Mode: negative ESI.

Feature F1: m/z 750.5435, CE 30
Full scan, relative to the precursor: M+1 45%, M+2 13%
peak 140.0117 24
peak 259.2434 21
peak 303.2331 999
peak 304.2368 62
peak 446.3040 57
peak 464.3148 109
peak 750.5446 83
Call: Likely formula C43H78NO7P ([M-H]-, ion C43H77NO7P-). Likely class: Glycerophospholipids. RT = 14.7 min.
Annotated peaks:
303.2331 = C20H31O2-
446.3040 = C23H45NO5P-
464.3148 = C23H47NO6P-
750.5446 = C43H77NO7P- precursor

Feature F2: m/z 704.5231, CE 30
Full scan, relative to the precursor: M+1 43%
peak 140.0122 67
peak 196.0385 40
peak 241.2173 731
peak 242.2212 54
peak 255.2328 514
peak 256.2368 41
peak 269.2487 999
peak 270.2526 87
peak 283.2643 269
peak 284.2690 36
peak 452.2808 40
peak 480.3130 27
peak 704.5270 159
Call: [M-H]- of PE 33:0, C38H76NO8P (rule-based lipid annotation). Only the total of carbons and double bonds is known. RT = 14.7 min.
Annotated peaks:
140.0122 = C2H7NO4P-
241.2173 = C15H29O2-
255.2328 = C16H31O2-
269.2487 = C17H33O2-
283.2643 = C18H35O2-
704.5270 = C38H75NO8P- precursor

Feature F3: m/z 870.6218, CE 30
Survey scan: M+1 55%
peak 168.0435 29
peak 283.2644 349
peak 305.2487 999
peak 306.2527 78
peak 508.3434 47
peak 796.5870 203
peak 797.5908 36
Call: Level 3: PC 18:0_20:3 | C46H86NO8P | [M+CH3COO]-. Chain lengths come from the fragments; sn-positions and double-bond positions are open. RT = 14.5 min.
Annotated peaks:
283.2644 = C18H35O2-
305.2487 = C20H33O2-
796.5870 = C45H83NO8P-

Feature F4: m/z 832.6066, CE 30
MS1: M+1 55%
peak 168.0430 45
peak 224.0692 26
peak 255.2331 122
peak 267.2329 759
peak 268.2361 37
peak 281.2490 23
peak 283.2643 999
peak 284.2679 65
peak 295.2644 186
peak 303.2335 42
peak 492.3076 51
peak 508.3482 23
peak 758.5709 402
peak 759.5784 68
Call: Lipid: PC 17:1_18:0 (C43H84NO8P, [M+CH3COO]-). Double-bond positions are not determined. RT = 14.8 min.
Annotated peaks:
168.0430 = C4H11NO4P-
255.2331 = C16H31O2-
267.2329 = C17H31O2-
283.2643 = C18H35O2-
295.2644 = C19H35O2-
303.2335 = C20H31O2-
758.5709 = C42H81NO8P-

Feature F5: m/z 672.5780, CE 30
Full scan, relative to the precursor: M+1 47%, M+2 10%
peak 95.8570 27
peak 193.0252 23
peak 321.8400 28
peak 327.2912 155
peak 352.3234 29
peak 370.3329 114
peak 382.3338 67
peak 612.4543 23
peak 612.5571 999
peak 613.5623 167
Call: Likely formula C37H75NO5 ([M+CH3COO]-, ion C39H78NO7-). Likely class: Sphingolipids. RT = 15.0 min.
Annotated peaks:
327.2912 = C20H39O3-
370.3329 = C22H44NO3-
382.3338 = C23H44NO3-
612.5571 = C37H74NO5-

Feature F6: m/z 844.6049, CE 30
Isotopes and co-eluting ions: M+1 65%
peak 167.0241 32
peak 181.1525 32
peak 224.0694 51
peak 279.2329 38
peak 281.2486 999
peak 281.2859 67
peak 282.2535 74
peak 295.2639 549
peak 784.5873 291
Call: [M+HCOO]- of PC 18:1_19:1, C45H86NO8P (rule-based lipid annotation). RT = 14.7 min.
Annotated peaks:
224.0694 = C7H15NO5P-
281.2486 = C18H33O2-
281.2859 = C19H37O-
295.2639 = C19H35O2-
784.5873 = C44H83NO8P-

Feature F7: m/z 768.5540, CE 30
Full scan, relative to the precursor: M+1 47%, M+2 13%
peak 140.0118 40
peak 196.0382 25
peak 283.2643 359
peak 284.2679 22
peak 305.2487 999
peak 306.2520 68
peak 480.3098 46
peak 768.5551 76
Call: Level 3: PE 18:0_20:3 | C43H80NO8P | [M-H]-. RT = 15.1 min.
Annotated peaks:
140.0118 = C2H7NO4P-
283.2643 = C18H35O2-
305.2487 = C20H33O2-
480.3098 = C23H47NO7P-
768.5551 = C43H79NO8P- precursor

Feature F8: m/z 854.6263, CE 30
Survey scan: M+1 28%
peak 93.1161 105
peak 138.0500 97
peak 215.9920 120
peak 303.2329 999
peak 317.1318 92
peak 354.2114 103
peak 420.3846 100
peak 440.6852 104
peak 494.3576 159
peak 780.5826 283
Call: Lipid PC O-38:4 (C46H86NO7P, [M+CH3COO]-); chains and positions are not fixed. RT = 15.0 min.
Annotated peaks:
215.9920 = C3H7NO8P-
303.2329 = C20H31O2-
317.1318 = C18H22O3P-
420.3846 = C27H50NO2-

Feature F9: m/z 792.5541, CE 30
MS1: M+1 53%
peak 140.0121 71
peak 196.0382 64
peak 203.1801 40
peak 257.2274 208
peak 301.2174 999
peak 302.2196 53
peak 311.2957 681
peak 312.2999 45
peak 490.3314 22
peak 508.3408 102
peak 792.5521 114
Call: Head-group and chain ions give phosphatidylethanolamine: PE 20:0_20:5, C45H80NO8P, [M-H]-. RT = 14.9 min.
Annotated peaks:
140.0121 = C2H7NO4P-
196.0382 = C5H11NO5P-
203.1801 = C15H23-
257.2274 = C19H29-
301.2174 = C20H29O2-
311.2957 = C20H39O2-
508.3408 = C25H51NO7P-
792.5521 = C45H79NO8P- precursor

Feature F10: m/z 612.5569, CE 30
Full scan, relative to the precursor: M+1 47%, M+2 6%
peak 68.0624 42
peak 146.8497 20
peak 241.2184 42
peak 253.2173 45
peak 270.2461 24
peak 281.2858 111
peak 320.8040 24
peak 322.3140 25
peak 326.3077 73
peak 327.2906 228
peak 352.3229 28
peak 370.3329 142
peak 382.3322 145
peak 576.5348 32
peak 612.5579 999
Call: The ion is C37H74NO5-. Likely class: Sphingolipids. Possibly an in-source product of F5. RT = 15.1 min.
Annotated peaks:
253.2173 = C16H29O2-
281.2858 = C19H37O-
327.2906 = C20H39O3-
352.3229 = C22H42NO2-
370.3329 = C22H44NO3-
382.3322 = C23H44NO3-
576.5348 = C37H70NO3-
612.5579 = C37H74NO5- precursor

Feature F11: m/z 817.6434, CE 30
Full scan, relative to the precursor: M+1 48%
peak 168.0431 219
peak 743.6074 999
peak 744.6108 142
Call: Lipid SM 38:1;O2 (C43H87N2O6P, [M+CH3COO]-); chains and positions are not fixed. RT = 15.1 min.
Annotated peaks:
168.0431 = C4H11NO4P-
743.6074 = C42H84N2O6P-

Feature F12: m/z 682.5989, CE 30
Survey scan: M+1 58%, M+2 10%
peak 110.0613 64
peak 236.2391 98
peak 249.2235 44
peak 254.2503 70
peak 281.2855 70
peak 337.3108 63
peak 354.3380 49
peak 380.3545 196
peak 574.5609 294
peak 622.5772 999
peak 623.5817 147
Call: The ion is C41H80NO6-. RT = 14.9 min.
Annotated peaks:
110.0613 = C6H8NO-
236.2391 = C16H30N-
281.2855 = C19H37O-
337.3108 = C22H41O2-
354.3380 = C22H44NO2-
380.3545 = C24H46NO2-
622.5772 = C39H76NO4-

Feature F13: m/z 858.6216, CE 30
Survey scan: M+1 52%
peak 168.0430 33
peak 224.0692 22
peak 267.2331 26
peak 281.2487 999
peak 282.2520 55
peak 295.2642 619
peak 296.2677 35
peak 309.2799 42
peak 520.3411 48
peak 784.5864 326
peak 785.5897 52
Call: Fragments are those of a phosphatidylcholine. Mass fits PC 18:1_19:1, C45H86NO8P, as [M+CH3COO]-. RT = 14.7 min.
Annotated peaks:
281.2487 = C18H33O2-
295.2642 = C19H35O2-
309.2799 = C20H37O2-
520.3411 = C26H51NO7P-
784.5864 = C44H83NO8P-

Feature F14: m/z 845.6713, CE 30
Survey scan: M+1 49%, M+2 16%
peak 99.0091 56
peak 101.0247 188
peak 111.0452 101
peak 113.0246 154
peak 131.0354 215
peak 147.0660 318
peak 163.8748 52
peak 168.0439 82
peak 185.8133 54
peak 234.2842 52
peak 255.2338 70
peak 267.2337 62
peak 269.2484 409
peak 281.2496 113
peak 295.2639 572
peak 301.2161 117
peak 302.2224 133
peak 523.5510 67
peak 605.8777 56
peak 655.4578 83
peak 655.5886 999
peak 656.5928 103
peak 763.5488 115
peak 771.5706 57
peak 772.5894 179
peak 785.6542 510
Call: Lipid: SM 41:1;O2 (C46H93N2O6P, [M+HCOO]-). Sum composition; the individual chains are not resolved. RT = 14.9 min.
Annotated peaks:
99.0091 = C4H3O3-
101.0247 = C4H5O3-
111.0452 = C6H7O2-
113.0246 = C5H5O3-
131.0354 = C5H7O4-
147.0660 = C6H11O4-
168.0439 = C4H11NO4P-
255.2338 = C16H31O2-
267.2337 = C17H31O2-
269.2484 = C17H33O2-
281.2496 = C18H33O2-
295.2639 = C19H35O2-
785.6542 = C45H90N2O6P-

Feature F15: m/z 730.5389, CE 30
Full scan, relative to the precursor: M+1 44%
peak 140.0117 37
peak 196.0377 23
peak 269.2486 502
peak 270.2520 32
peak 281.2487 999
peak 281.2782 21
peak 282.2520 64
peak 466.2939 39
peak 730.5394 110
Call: phosphatidylethanolamine; PE 17:0_18:1; C40H78NO8P; [M-H]-. RT = 14.6 min.
Annotated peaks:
269.2486 = C17H33O2-
281.2487 = C18H33O2-
730.5394 = C40H77NO8P- precursor

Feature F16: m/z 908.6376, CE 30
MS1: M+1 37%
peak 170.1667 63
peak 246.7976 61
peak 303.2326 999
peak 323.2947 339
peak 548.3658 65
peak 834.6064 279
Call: Head-group and chain ions give phosphatidylcholine: PC 20:4_21:1, C49H88NO8P, [M+CH3COO]-. Double-bond positions are not determined. RT = 14.5 min.
Annotated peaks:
303.2326 = C20H31O2-
323.2947 = C21H39O2-

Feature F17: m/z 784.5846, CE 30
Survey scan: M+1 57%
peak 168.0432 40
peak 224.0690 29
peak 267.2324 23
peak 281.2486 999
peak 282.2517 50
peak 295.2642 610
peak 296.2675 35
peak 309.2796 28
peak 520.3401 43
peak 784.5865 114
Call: Likely formula C44H84NO8P ([M-H]-, ion C44H83NO8P-). Likely class: Glycerophospholipids. RT = 14.7 min.
Annotated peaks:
281.2486 = C18H33O2-
295.2642 = C19H35O2-
520.3401 = C26H51NO7P-
784.5865 = C44H83NO8P- precursor

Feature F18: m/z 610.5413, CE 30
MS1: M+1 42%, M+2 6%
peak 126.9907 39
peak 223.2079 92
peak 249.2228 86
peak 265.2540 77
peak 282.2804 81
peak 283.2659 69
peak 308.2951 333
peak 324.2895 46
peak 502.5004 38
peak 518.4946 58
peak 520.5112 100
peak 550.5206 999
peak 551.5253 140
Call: Likely formula C35H69NO3 ([M+CH3COO]-, ion C37H72NO5-). Likely class: Sphingolipids. RT = 14.7 min.
Annotated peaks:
249.2228 = C17H29O-
265.2540 = C18H33O-
282.2804 = C18H36NO-
308.2951 = C20H38NO-
518.4946 = C34H64NO2-
520.5112 = C34H66NO2-
550.5206 = C35H68NO3-

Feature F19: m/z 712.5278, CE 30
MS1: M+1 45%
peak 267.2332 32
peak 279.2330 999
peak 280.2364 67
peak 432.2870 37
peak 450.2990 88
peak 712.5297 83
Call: Likely formula C40H76NO7P ([M-H]-, ion C40H75NO7P-). Likely class: Glycerophospholipids. RT = 14.5 min.
Annotated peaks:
279.2330 = C18H31O2-
450.2990 = C22H45NO6P-
712.5297 = C40H75NO7P- precursor

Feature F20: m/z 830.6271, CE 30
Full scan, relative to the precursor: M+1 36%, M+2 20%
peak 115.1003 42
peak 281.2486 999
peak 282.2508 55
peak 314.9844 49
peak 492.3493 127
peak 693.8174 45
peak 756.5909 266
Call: Likely formula C44H86NO7P ([M+CH3COO]-, ion C46H89NO9P-). Likely class: Glycerophospholipids. RT = 14.7 min.
Annotated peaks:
281.2486 = C18H33O2-
756.5909 = C43H83NO7P-

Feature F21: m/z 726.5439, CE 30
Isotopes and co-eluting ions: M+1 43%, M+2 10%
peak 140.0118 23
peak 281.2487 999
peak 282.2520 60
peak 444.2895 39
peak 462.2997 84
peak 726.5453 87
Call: Lipid PE O-36:3 (C41H78NO7P, [M-H]-); chains and positions are not fixed. RT = 15.1 min.
Annotated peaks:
281.2487 = C18H33O2-
462.2997 = C23H45NO6P-
726.5453 = C41H77NO7P- precursor

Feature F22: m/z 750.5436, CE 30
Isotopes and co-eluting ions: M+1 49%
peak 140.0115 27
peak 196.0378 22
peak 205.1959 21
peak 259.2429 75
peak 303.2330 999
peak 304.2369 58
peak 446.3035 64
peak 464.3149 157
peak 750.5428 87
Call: The ion is C43H77NO7P-. Likely class: Glycerophospholipids. RT = 15.1 min.
Annotated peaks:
259.2429 = C19H31-
303.2330 = C20H31O2-
446.3035 = C23H45NO5P-
464.3149 = C23H47NO6P-
750.5428 = C43H77NO7P- precursor

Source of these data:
Source: Caenorhabditis elegans
Acquired on: Thermo Orbitrap ID-X Tribrid
Study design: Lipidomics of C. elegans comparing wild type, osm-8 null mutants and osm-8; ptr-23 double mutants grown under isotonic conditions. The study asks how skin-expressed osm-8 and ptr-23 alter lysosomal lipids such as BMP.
Genotype: wild type
Time: day 1 adult
Medium: NGM plates with OP50, 51 mM NaCl
Method: negative mode lipidomics, C18
Material: whole worms (day 1 adults)
Project: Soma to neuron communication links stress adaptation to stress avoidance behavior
